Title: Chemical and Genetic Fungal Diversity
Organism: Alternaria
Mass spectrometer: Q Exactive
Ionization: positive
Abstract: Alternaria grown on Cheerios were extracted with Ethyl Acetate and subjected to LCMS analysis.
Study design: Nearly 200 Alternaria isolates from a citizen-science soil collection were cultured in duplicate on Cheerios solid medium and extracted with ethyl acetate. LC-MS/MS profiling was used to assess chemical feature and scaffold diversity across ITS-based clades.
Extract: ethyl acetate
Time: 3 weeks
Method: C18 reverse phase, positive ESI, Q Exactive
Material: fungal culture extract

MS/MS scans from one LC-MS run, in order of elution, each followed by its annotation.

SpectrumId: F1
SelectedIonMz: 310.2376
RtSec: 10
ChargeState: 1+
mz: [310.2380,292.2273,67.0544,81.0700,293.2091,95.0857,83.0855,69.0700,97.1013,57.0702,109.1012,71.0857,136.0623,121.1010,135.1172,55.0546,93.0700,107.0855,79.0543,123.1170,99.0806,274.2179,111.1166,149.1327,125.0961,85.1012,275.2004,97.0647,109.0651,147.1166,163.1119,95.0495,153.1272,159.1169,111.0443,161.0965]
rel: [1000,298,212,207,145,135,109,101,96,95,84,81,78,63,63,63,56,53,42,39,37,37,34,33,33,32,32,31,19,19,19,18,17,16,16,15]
Fragment formulas: 292.2273 C18H30NO2+, 81.0700 C6H9+, 67.0544 C5H7+. The ion is C18H32NO3+. Confidence 1.00.

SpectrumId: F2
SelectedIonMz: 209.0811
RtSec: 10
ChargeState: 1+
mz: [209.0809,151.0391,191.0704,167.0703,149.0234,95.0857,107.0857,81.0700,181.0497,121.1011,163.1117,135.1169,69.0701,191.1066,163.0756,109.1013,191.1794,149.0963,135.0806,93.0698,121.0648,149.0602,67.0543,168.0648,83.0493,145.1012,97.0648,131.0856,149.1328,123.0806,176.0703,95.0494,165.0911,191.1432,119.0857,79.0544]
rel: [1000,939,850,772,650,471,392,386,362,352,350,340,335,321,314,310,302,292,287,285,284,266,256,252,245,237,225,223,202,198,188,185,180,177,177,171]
The ion is C11H13O4+. May be an in-source fragment. Confidence 1.00.

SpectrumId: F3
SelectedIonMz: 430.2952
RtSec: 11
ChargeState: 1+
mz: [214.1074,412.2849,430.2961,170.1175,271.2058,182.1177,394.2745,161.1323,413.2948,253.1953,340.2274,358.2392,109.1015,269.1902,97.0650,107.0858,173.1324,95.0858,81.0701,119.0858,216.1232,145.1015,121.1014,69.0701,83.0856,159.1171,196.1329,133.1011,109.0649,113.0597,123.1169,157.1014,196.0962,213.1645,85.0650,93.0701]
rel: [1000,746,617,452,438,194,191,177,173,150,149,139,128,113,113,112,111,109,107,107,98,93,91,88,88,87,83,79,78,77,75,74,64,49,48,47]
Fragments: 412.2849 C26H38NO3+, 214.1074 C10H16NO4+, 170.1175 C9H16NO2+. C26H39NO4, [M+H]+: CCC(C)c1c(O)c(C(=O)C2C3C(C)CC(C)CC3C=CC2C2(C)OC2C)c(O)n1C or an isomer (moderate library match).

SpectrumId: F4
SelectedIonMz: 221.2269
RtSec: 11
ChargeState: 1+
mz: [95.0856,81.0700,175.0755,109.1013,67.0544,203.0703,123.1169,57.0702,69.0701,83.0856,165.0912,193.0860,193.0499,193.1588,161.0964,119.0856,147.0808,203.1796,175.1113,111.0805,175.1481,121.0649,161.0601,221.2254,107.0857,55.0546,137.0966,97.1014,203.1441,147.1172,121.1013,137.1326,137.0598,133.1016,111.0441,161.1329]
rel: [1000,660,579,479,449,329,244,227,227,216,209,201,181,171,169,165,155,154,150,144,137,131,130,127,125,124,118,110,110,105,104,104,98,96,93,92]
Fragment formulas: 109.1013 C8H13+, 95.0856 C7H11+, 81.0700 C6H9+. The ion is C16H29+. Confidence 0.99.
Chance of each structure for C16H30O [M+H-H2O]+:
  hexadeca-1,3-dien-6-ol, C=CC=CCC(O)CCCCCCCCCC 0.05
  something else 0.95

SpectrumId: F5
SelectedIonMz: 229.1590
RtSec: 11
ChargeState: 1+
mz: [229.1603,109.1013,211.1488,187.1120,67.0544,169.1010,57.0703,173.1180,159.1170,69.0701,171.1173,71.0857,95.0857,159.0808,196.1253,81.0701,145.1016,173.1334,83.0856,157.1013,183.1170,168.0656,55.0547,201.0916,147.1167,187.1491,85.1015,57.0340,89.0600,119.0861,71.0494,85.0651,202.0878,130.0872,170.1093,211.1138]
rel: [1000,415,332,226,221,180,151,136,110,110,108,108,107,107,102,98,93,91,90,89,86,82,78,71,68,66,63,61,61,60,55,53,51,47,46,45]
Assigned ions: 211.1488 C16H19+, 187.1120 C13H15O+, 169.1010 C13H13+, 109.1013 C8H13+, 67.0544 C5H7+, 57.0703 C4H9+. The ion is C16H21O+. Confidence 0.99.

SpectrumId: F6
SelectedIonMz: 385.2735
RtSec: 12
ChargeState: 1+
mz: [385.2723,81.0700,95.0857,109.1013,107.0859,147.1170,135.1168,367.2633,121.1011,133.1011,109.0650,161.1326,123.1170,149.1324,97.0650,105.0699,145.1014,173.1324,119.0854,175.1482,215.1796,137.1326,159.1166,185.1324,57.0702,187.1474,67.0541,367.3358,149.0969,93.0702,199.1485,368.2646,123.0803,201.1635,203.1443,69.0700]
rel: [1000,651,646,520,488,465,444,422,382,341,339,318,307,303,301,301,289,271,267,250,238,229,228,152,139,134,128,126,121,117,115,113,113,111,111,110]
The ion is C25H37O3+. Confidence 1.00.

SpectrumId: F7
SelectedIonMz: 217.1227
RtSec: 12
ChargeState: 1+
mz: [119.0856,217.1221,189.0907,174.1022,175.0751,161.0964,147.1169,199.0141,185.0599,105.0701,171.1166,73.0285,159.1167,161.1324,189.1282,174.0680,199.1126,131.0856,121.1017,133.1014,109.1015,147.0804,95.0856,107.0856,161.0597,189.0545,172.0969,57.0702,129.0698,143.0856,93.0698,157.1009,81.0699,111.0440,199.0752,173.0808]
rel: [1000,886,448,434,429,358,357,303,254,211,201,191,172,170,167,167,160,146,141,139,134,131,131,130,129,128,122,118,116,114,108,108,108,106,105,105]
The ion is C14H17O2+. Confidence 0.98.

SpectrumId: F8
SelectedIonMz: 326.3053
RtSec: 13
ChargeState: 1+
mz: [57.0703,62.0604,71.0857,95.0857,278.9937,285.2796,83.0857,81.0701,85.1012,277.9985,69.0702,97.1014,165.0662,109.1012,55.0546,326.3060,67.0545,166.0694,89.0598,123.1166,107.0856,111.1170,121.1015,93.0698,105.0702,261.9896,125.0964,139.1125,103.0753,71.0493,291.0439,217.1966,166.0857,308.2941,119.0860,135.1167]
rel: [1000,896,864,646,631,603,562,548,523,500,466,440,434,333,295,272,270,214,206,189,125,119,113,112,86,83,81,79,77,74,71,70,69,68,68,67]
N-acylethanolamine; NAE 18:1; C20H39NO2; [M+H]+.

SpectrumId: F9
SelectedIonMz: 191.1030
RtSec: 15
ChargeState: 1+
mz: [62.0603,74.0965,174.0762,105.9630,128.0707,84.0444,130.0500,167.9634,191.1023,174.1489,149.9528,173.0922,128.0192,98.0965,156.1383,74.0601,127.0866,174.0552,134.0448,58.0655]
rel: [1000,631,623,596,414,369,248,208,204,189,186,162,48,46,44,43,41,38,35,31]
Main product ions: 174.0762 C7H12NO4+, 74.0965 C4H12N+, 62.0603 C2H8NO+. Ion C7H15N2O4+, likely [M+H]+ of C7H14N2O4; structure open. Confidence 0.98.
Chance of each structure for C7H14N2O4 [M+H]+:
  n5-(2-hydroxyethyl)-l-glutamine, NC(CCC(=O)NCCO)C(=O)O 0.23
  2-amino-5-(2-aminoethoxy)-5-oxopentanoic acid, NCCOC(=O)CCC(N)C(=O)O 0.09
  something else 0.68

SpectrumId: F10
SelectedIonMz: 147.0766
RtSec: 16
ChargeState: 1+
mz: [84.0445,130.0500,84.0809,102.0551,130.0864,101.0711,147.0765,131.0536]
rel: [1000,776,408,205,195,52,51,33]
Assigned ions: 130.0500 C5H8NO3+, 102.0551 C4H8NO2+, 101.0711 C4H9N2O+, 84.0445 C4H6NO+. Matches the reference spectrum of Glutamine. Formula C5H10N2O3, ion [M+H]+, structure N=C(O)CCC(N)C(=O)O.

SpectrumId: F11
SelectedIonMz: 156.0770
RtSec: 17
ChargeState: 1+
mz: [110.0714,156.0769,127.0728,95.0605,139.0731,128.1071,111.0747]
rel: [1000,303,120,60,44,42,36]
Ion C6H10N3O2+, likely [M+H]+ of C6H9N3O2; structure open. Confidence 0.98.
Chance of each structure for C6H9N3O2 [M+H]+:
  histidine, NC(Cc1c[nH]cn1)C(=O)O 0.47
  something else 0.53

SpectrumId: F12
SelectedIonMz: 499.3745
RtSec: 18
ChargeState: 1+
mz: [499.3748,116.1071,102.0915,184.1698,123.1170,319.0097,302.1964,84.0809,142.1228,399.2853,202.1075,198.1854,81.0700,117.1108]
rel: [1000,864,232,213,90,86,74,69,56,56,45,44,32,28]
Ion C27H51N2O6+, likely [M+H]+ of C27H50N2O6; structure open. Confidence 0.96.

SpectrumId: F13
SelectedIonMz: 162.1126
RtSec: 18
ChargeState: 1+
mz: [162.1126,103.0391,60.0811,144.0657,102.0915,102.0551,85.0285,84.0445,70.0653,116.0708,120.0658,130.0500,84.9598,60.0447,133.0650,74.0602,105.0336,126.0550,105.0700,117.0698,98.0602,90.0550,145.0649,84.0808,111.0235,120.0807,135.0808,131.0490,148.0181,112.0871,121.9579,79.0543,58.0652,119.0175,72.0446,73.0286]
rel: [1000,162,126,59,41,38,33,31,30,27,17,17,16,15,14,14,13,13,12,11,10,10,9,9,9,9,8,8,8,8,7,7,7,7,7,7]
The ion is C7H16NO3+. Confidence 1.00.

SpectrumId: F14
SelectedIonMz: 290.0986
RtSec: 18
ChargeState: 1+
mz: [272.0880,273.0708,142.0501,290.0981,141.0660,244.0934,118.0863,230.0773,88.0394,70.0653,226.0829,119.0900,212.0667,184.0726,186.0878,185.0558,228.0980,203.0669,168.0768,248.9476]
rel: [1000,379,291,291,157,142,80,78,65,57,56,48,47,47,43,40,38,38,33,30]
Peaks explained: 272.0880 C10H14N3O6+, 244.0934 C9H14N3O5+, 230.0773 C8H12N3O5+, 142.0501 C6H8NO3+, 141.0660 C6H9N2O2+, 118.0863 C5H12NO2+. The ion is C10H16N3O7+. Confidence 0.98.

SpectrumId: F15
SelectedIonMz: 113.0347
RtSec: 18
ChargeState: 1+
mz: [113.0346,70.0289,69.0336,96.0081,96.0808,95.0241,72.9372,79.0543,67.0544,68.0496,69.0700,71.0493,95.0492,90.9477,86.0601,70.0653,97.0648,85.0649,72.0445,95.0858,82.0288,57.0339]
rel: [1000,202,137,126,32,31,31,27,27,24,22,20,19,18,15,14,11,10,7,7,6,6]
Ion C4H5N2O2+, likely [M+H]+ of C4H4N2O2; structure open. Confidence 1.00.
Chance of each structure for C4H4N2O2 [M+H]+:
  Uracil, O=c1cc[nH]c(=O)[nH]1 0.26
  4-iminooxazin-3-one, N=c1cco[nH]c1=O 0.06
  something else 0.68

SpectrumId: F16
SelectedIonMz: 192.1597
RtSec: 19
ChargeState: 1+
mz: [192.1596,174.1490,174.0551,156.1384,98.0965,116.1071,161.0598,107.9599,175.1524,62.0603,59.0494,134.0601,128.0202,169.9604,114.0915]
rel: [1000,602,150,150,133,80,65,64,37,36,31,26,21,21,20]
Ion C9H22NO3+, likely [M+H]+ of C9H21NO3; structure open. Confidence 0.97.
Chance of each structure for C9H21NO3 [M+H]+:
  Triisopropanolamine, CC(O)CN(CC(C)O)CC(C)O 0.25
  1-[2-hydroxypropan-2-yl(1-hydroxypropyl)amino]propan-1-ol, CCC(O)N(C(O)CC)C(C)(C)O 0.04
  something else 0.71

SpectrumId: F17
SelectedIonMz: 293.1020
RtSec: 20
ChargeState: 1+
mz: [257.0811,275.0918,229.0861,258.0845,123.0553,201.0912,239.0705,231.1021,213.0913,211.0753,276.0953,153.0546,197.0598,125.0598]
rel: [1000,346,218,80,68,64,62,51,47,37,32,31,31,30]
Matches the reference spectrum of Altenuene. Formula C15H16O6, ion [M+H]+, structure COc1cc(O)c2c(c1)C1=CC(O)C(O)CC1(C)OC2=O.

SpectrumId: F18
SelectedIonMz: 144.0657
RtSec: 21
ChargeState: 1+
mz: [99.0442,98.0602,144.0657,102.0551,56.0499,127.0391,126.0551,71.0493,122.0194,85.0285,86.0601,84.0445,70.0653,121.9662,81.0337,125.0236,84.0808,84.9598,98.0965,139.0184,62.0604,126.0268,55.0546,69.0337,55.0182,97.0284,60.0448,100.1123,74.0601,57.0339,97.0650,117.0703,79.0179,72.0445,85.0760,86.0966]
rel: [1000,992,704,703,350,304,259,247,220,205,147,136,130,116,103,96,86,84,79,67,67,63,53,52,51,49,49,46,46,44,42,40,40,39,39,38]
The ion is C6H10NO3+. May be an in-source fragment. Confidence 0.99.
